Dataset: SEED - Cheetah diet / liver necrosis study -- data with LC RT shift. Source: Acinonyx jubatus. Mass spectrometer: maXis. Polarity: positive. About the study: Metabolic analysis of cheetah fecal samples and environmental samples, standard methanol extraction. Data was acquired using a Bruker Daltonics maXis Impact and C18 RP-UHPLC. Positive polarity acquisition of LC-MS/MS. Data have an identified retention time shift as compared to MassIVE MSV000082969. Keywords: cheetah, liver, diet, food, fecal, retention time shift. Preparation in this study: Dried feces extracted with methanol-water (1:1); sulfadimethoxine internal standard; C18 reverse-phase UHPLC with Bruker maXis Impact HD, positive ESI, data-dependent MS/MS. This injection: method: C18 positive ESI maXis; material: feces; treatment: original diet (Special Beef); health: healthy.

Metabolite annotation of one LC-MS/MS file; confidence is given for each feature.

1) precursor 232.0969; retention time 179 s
70.0655 [5] C4H8N+ (C9H6O3 lost);
72.0812 [26];
84.0797 [10] C5H10N+ (C8H4O3 lost);
84.9593 [8];
86.0960 [4];
91.0538 [5] C7H7+ (C6H7NO3 lost);
103.0533 [6] C8H7+ (C5H7NO3 lost);
115.0557 [8] C9H7+ (C4H7NO3 lost);
117.0706 [9] C9H9+ (C4H5NO3 lost);
128.0591 [5];
129.0698 [5] C10H9+ (C3H5NO3 lost);
130.0650 [8] C9H8N+ (C4H6O3 lost);
132.0809 [9] C9H10N+ (C4H4O3 lost);
132.1030 [4];
142.0670 [7];
143.0740 [26];
144.0806 [100] C10H10N+ (C3H4O3 lost);
145.0846 [5];
154.0650 [14] C11H8N+ (C2H6O3 lost);
155.0726 [11];
156.0811 [20] C11H10N+ (C2H4O3 lost);
157.0881 [15];
158.0943 [25];
159.0949 [7];
167.0738 [19];
168.0804 [65] C12H10N+ (CH2O2 + H2O lost);
169.0863 [16];
170.0949 [13] C12H12N+ (CH2O3 lost);
172.0748 [55] C11H10NO+ (C2H4O2 lost);
173.0824 [6];
183.0698 [10];
184.0738 [6];
188.0674 [5];
196.0746 [25] C13H10NO+ (2 H2O lost);
197.0805 [5];
214.0869 [9] C13H12NO2+ (H2O lost)
Assignment: The ion is C13H14NO3+. Class: Indoles and derivatives.

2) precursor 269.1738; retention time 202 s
81.0692 [22] C6H9+ (C9H16O4 lost);
91.0534 [17];
93.0698 [56] C7H9+ (C8H16O4 lost);
95.0850 [40] C7H11+ (C8H14O4 lost);
105.0696 [42] C8H9+ (C7H16O4 lost);
107.0847 [65] C8H11+ (C7H14O4 lost);
109.1005 [36] C8H13+ (C7H12O4 lost);
119.0853 [44] C9H11+ (C6H14O4 lost);
121.1009 [30] C9H13+ (C6H12O4 lost);
123.0785 [16];
131.0852 [34] C10H11+ (C5H14O4 lost);
133.1009 [100] C10H13+ (C5H12O4 lost);
135.0803 [45] C9H11O+ (C6H14O3 lost);
135.1167 [22] C10H15+ (C5H10O4 lost);
145.1000 [53] C11H13+ (C4H12O4 lost);
147.1164 [72] C11H15+ (C4H10O4 lost);
149.0961 [37] C10H13O+ (C5H12O3 lost);
149.1317 [28] C11H17+ (C4H8O4 lost);
151.1104 [23];
157.0999 [18] C12H13+ (C3H12O4 lost);
159.1170 [31] C12H15+ (C3H10O4 lost);
161.1327 [22] C12H17+ (C3H8O4 lost);
163.1121 [22] C11H15O+ (C4H10O3 lost);
163.1471 [32] C12H19+ (C3H6O4 lost);
173.1314 [58] C13H17+ (C2H8O4 lost);
175.1112 [37] C12H15O+ (C3H10O3 lost);
179.1061 [84];
187.1472 [23] C14H19+ (CH6O4 lost);
189.1264 [27] C13H17O+ (C2H8O3 lost);
191.1431 [40] C13H19O+ (C2H6O3 lost);
193.1211 [34];
205.1583 [22] C14H21O+ (CH2O2 + H2O lost);
207.1372 [27] C13H19O2+ (C2H6O2 lost);
215.1425 [23] C15H19O+ (3 H2O lost);
233.1521 [23] C15H21O2+ (2 H2O lost);
251.1607 [18]
Assignment: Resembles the [M+H]+ spectrum of Verrucarol (CC1=CC2OC3CC(O)C(C)(C2(CO)CC1)C31CO1, m/z 267.1591); the precursor differs by +H2. That gives C15H24O4 ([M+H]+). Treat the relationship as a lead only.

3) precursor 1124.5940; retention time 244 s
173.0911 [9];
211.1444 [10];
215.1392 [85];
216.1439 [11];
293.2157 [6];
303.1792 [8] C15H27O6+;
374.2350 [8] C22H32NO4+;
425.2760 [66] C20H41O9+;
426.2780 [14];
469.2012 [9] C30H29O5+;
480.2734 [7];
487.2238 [11] C34H31O3+;
516.3068 [8];
524.3359 [14];
567.2090 [8];
583.2632 [9];
584.2325 [24];
585.2285 [6];
601.2691 [11];
638.3914 [7] C34H56NO10+;
655.3119 [17] C29H51O16+;
665.2842 [9] C26H49O19+;
666.2798 [10] C25H48NO19+;
672.3254 [10];
682.3178 [16] C26H52NO19+;
683.3023 [55] C26H51O20+;
684.3015 [17];
685.3002 [11];
700.3251 [100] C26H54NO20+;
701.3311 [26];
702.3306 [9];
797.3846 [8] C36H61O19+;
893.4363 [16] C42H69O20+;
910.4641 [38] C42H72NO20+;
911.4639 [35] C39H75O23+;
1124.5946 [99] C53H90NO24+ precursor
Assignment: The ion is C53H90NO24+. This ion alone may not settle the call.

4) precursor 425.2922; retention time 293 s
105.0708 [17] C8H9+;
109.0989 [10];
119.0851 [15] C9H11+;
133.1023 [10] C10H13+;
135.1186 [21];
143.0870 [12] C11H11+;
145.1020 [25] C11H13+;
147.1173 [23] C11H15+;
157.1030 [26];
159.1193 [25];
161.1335 [24] C12H17+;
169.0885 [12];
173.1335 [19] C13H17+;
175.1496 [10] C13H19+;
183.1176 [15] C14H15+;
187.1477 [17] C14H19+;
197.1331 [10] C15H17+;
199.1489 [12] C15H19+;
201.1650 [15] C15H21+;
211.1508 [14];
213.1628 [14] C16H21+;
243.1394 [13];
245.1534 [15];
253.1971 [62];
254.2028 [15];
255.2118 [75];
256.2158 [24];
283.2415 [31] C21H31+ (C3H10O6 lost);
293.2249 [18] C22H29+ (C2H12O6 lost);
311.2357 [14] C22H31O+ (C2H10O5 lost);
335.2404 [18];
351.2343 [13];
353.2488 [100] C24H33O2+ (H8O4 lost);
354.2533 [25];
371.2609 [46] C24H35O3+ (3 H2O lost);
372.2637 [13]
Assignment: C24H41O6+; most likely C24H40O6 as [M+H]+. No structure assigned.

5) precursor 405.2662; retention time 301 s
105.0710 [15] C8H9+;
107.0861 [14] C8H11+;
133.1018 [17] C10H13+;
135.0804 [20] C9H11O+;
143.0886 [22];
145.1022 [20] C11H13+;
147.1167 [21] C11H15+;
157.1021 [31] C12H13+;
159.1169 [27] C12H15+;
169.1026 [16] C13H13+;
171.1165 [15] C13H15+;
183.1182 [19] C14H15+;
185.1331 [40] C14H17+;
195.1174 [16] C15H15+;
197.1324 [34] C15H17+;
199.1494 [18] C15H19+;
209.1340 [19] C16H17+ (C8H20O5 lost);
211.1493 [21] C16H19+ (C8H18O5 lost);
213.1661 [15];
215.1439 [14] C15H19O+ (C9H18O4 lost);
223.1499 [25];
227.1426 [32] C16H19O+ (C8H18O4 lost);
235.1465 [16];
243.1411 [27];
297.1854 [15];
305.2293 [28];
323.2361 [27] C23H31O+ (CH6O4 lost);
333.2259 [27];
335.2373 [16];
351.2332 [100] C24H31O2+ (3 H2O lost);
352.2398 [33];
353.2527 [39];
369.2447 [47] C24H33O3+ (2 H2O lost);
370.2470 [21];
371.2628 [22];
387.2571 [26] C24H35O4+ (H2O lost)
Assignment: The ion is C24H37O5+.
Possible structures (probability): 7beta-hydroxy-3,12-dioxo-5beta-cholan-24-oate, CC(CCC(=O)O)C1CCC2C3C(O)CC4CC(=O)CCC4(C)C3CC(=O)C12C as [M+H]+, p=0.11; CC(CCC(=O)O)C1CCC2C3C(O)CC4CC(O)CCC4(C)C3C(O)C(=O)C12C as [M+H-H2O]+, p=0.03; something else, p=0.86

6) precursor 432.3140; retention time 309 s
95.0835 [20];
105.0700 [31] C8H9+;
107.0858 [55] C8H11+;
109.1025 [23] C8H13+;
119.0871 [19] C9H11+;
121.1029 [34] C9H13+;
131.0859 [28] C10H11+;
133.1024 [35] C10H13+;
135.1180 [50] C10H15+;
145.1032 [21];
147.1168 [32] C11H15+;
158.0815 [34] C7H12NO3+;
159.1190 [36];
161.1336 [37] C12H17+;
163.1521 [19];
175.1121 [17] C12H15O+;
175.1493 [28] C13H19+;
185.1332 [22] C14H17+;
187.1509 [23];
201.1674 [22];
203.1826 [21];
211.1488 [37] C16H19+;
213.1632 [29] C16H21+;
215.1800 [34] C16H23+;
225.1668 [33];
227.1791 [26] C17H23+;
231.1760 [20] C16H23O+;
299.1417 [21];
321.2607 [70] C24H33+ (C2H9NO4 lost);
322.2631 [33];
339.2712 [100] C24H35O+ (C2H7NO3 lost);
340.2777 [35];
414.3030 [74] C26H40NO3+ (H2O lost);
415.3080 [26];
429.2634 [22];
430.2952 [39]
Assignment: The ion is C26H42NO4+. Class: Steroids and steroid derivatives.

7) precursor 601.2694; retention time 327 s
271.1465 [4];
285.1269 [13] C21H17O+;
299.1414 [100];
300.1449 [19];
301.1498 [6];
303.1350 [9]
Assignment: The ion is C33H37N4O7+. Class: Tetrapyrroles and derivatives.

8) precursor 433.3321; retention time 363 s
107.0853 [17] C8H11+;
109.1016 [12] C8H13+;
119.0861 [17] C9H11+;
121.1003 [13] C9H13+;
133.1017 [36] C10H13+;
143.0858 [13] C11H11+;
145.1018 [38] C11H13+;
147.1184 [13] C11H15+;
157.1000 [17] C12H13+;
159.1176 [18] C12H15+;
161.1333 [31] C12H17+;
169.1010 [28] C13H13+;
171.1169 [19] C13H15+;
173.1312 [17] C13H17+;
175.1481 [11];
183.1161 [13] C14H15+;
187.1481 [13] C14H19+;
195.1180 [13];
199.1490 [25] C15H19+;
201.1636 [19] C15H21+;
211.1463 [16] C16H19+;
213.1635 [18] C16H21+;
225.1658 [22] C17H21+;
235.1699 [19] C15H23O2+ (C12H22O2 lost);
241.1953 [12];
251.1798 [17];
255.2133 [25];
269.1926 [19];
287.2000 [32] C19H27O2+ (C8H18O2 lost);
313.2220 [17];
377.2843 [27];
395.2975 [68];
396.2974 [16];
397.3114 [100] C27H41O2+ (2 H2O lost);
398.3165 [34];
413.3104 [18]
Assignment: Level 3: related to the [M+H-H2O]+ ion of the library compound, CC(CCCC(C)C1CCC2C3C(O)CC4CC(O)C(O)CC4(C)C3CC(O)C12C)C(=O)O, with -O (-15.9949 Da). Ion formula C27H45O4+. Treat the relationship as a lead only.

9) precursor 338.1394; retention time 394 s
94.0290 [6] C5H4NO+;
105.0701 [4] C8H9+;
112.0391 [100] C5H6NO2+;
113.0427 [4];
119.0499 [10] C8H7O+;
128.0626 [5];
129.0698 [14] C10H9+;
133.0658 [4] C9H9O+;
134.0712 [20];
145.1018 [5] C11H13+ (C9H7NO4 lost);
157.0637 [9] C11H9O+ (C9H11NO3 lost);
185.0605 [40] C12H9O2+ (C8H11NO2 lost);
186.0656 [7];
191.0719 [6] C11H11O3+ (C9H9NO lost);
227.1070 [10] C15H15O2+ (C5H5NO2 lost)
Assignment: The ion is C20H20NO4+. Class: Benzene and substituted derivatives.

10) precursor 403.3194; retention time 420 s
81.0676 [14];
93.0689 [22] C7H9+;
95.0851 [25] C7H11+;
105.0680 [15];
107.0839 [22];
119.0845 [18] C9H11+;
121.1012 [17] C9H13+;
133.1014 [25] C10H13+;
135.1159 [17] C10H15+;
145.1026 [21] C11H13+;
147.1181 [52] C11H15+;
159.1163 [37] C12H15+;
161.1309 [30];
165.1263 [27] C11H17O+;
171.1154 [26] C13H15+;
173.1340 [21] C13H17+;
175.1468 [16] C13H19+;
185.1319 [16] C14H17+;
187.1502 [33];
189.1639 [13] C14H21+;
201.1639 [26] C15H21+;
211.1490 [20] C16H19+ (C10H24O3 lost);
213.1627 [33] C16H21+ (C10H22O3 lost);
215.1820 [19];
227.1843 [17];
231.1707 [13];
241.1945 [15] C18H25+ (C8H18O3 lost);
253.1951 [31];
271.2008 [14];
279.2132 [13];
283.2625 [100] C18H35O2+ (C8H8O lost);
284.2650 [26];
295.2445 [25];
349.2896 [61] C26H37+ (3 H2O lost);
350.2861 [18];
367.3001 [54] C26H39O+ (2 H2O lost)
Assignment: Best ion formula, uncertain: C26H43O3+.

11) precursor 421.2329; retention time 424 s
85.0281 [10] C4H5O2+;
107.0818 [6];
135.1157 [9];
145.1007 [7] C11H13+;
146.9817 [34] C2H5NaO4P+;
165.0933 [6];
203.0448 [6];
221.0557 [27];
321.1445 [56] C12H27NaO6P+ (C6H12O lost);
322.1508 [12];
355.2114 [7];
419.1859 [28];
421.2326 [100] C18H39NaO7P+ precursor
Assignment: C18H39NaO7P+; most likely C18H39O7P as [M+Na]+. No structure assigned. Class: Organic phosphoric acids and derivatives.
Possible structures for C18H39O7P [M+Na]+ (probability): Tri(butoxyethyl)phosphate, CCCCOCCOP(=O)(OCCOCCCC)OCCOCCCC, p=0.16; something else, p=0.84
